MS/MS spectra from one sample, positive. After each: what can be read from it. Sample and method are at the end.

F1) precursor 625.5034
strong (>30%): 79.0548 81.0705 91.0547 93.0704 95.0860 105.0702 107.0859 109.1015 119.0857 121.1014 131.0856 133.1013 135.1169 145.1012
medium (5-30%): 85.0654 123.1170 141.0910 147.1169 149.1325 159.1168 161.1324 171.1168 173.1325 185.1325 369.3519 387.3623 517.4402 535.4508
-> Best ion formula, uncertain: C37H69O7+. It comes off at 10.7 min.
Fragment ions: 79.0548: C6H7+ | 81.0705: C6H9+ | 85.0654: C5H9O+ | 91.0547: C7H7+ | 93.0704: C7H9+ | 95.0860: C7H11+ | 105.0702: C8H9+ | 107.0859: C8H11+ | 109.1015: C8H13+ | 119.0857: C9H11+ | 121.1014: C9H13+ | 123.1170: C9H15+ | 131.0856: C10H11+ | 133.1013: C10H13+ | 135.1169: C10H15+ | 141.0910: C8H13O2+ | 145.1012: C11H13+ | 147.1169: C11H15+ | 149.1325: C11H17+ | 159.1168: C12H15+ | 161.1324: C12H17+ | 171.1168: C13H15+ | 173.1325: C13H17+ | 185.1325: C14H17+ | 387.3623: C27H47O+

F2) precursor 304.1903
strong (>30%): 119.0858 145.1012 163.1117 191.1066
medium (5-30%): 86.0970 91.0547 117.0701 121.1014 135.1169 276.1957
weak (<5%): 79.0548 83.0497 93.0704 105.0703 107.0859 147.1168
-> Ion formula C18H26NO3+; adduct and structure open. It comes off at 10.7 min.
Fragment ions: 86.0970: C5H12N+ | 91.0547: C7H7+ | 117.0701: C9H9+ | 119.0858: C9H11+ | 121.1014: C9H13+ | 135.1169: C10H15+ | 145.1012: C11H13+ | 147.1168: C11H15+ | 163.1117: C11H15O+ | 191.1066: C12H15O2+ | 276.1957: C17H26NO2+ (loss of CO)

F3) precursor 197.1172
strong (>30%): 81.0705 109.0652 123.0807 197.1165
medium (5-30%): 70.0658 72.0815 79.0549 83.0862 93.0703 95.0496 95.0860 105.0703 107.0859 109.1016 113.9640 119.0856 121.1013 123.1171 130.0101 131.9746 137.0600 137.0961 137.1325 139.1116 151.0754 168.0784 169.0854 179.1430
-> The ion is best explained as C11H17O3+. It comes off at 10.8 min.
Fragment ions: 79.0549: C6H7+ | 81.0705: C6H9+ | 83.0862: C6H11+ | 93.0703: C7H9+ | 95.0496: C6H7O+ | 95.0860: C7H11+ | 105.0703: C8H9+ (loss of C3H8O3) | 107.0859: C8H11+ (loss of C3H6O3) | 109.0652: C7H9O+ (loss of C4H8O2) | 109.1016: C8H13+ (loss of C3H4O3) | 119.0856: C9H11+ (loss of C2H6O3) | 121.1013: C9H13+ (loss of C2H4O3) | 123.0807: C8H11O+ (loss of C3H6O2) | 123.1171: C9H15+ (loss of C2H2O3) | 137.0600: C8H9O2+ (loss of C3H8O) | 137.0961: C9H13O+ (loss of C2H4O2) | 139.1116: C9H15O+ (loss of C2H2O2) | 151.0754: C9H11O2+ (loss of C2H6O) | 168.0784: C9H12O3+• | 197.1165: C11H17O3+ precursor

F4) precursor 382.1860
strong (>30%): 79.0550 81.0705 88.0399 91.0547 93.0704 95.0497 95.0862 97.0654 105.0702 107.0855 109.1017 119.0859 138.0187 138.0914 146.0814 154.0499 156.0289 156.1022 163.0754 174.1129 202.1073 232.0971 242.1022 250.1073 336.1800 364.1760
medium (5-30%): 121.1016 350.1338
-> C19H28NO7+; most likely C19H27NO7 as [M+H]+. No structure assigned. It comes off at 10.8 min.
Fragment ions: 79.0550: C6H7+ | 81.0705: C6H9+ | 88.0399: C3H6NO2+ | 91.0547: C7H7+ | 93.0704: C7H9+ | 95.0497: C6H7O+ | 95.0862: C7H11+ | 97.0654: C6H9O+ | 105.0702: C8H9+ | 107.0855: C8H11+ | 109.1017: C8H13+ | 119.0859: C9H11+ | 121.1016: C9H13+ | 138.0187: C6H4NO3+ | 138.0914: C8H12NO+ | 146.0814: C6H12NO3+ | 154.0499: C7H8NO3+ | 156.0289: C6H6NO4+ | 156.1022: C8H14NO2+ | 163.0754: C10H11O2+ | 174.1129: C8H16NO3+ | 202.1073: C9H16NO4+ | 232.0971: C13H14NO3+ | 242.1022: C11H16NO5+ | 250.1073: C13H16NO4+ | 364.1760: C19H26NO6+ (loss of H2O)

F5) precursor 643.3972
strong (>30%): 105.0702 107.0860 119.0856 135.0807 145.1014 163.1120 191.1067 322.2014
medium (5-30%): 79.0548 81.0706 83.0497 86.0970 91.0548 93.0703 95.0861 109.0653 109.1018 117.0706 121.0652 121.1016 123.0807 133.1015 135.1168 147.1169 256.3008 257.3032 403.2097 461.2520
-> Ion formula C36H55N2O8+; adduct and structure open. It comes off at 10.8 min.
Structure candidates for C18H27NO4 [2M+H]+, most likely first: CFA-L-isoleucine, CCC1C=C(C(=O)NC(C(=O)O)C(C)CC)C2CCC(=O)C2C1 0.18 | not listed 0.82
Fragment ions: 79.0548: C6H7+ | 81.0706: C6H9+ | 83.0497: C5H7O+ | 86.0970: C5H12N+ | 91.0548: C7H7+ | 93.0703: C7H9+ | 95.0861: C7H11+ | 105.0702: C8H9+ | 107.0860: C8H11+ | 109.0653: C7H9O+ | 109.1018: C8H13+ | 117.0706: C9H9+ | 119.0856: C9H11+ | 121.0652: C8H9O+ | 121.1016: C9H13+ | 123.0807: C8H11O+ | 133.1015: C10H13+ | 135.0807: C9H11O+ | 135.1168: C10H15+ | 145.1014: C11H13+ | 147.1169: C11H15+ | 163.1120: C11H15O+ | 191.1067: C12H15O2+ | 256.3008: C17H38N+ | 322.2014: C18H28NO4+ | 403.2097: C18H31N2O8+

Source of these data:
Study organism: Streptomyces
Instrument: Q Exactive
Extract: methanol
Data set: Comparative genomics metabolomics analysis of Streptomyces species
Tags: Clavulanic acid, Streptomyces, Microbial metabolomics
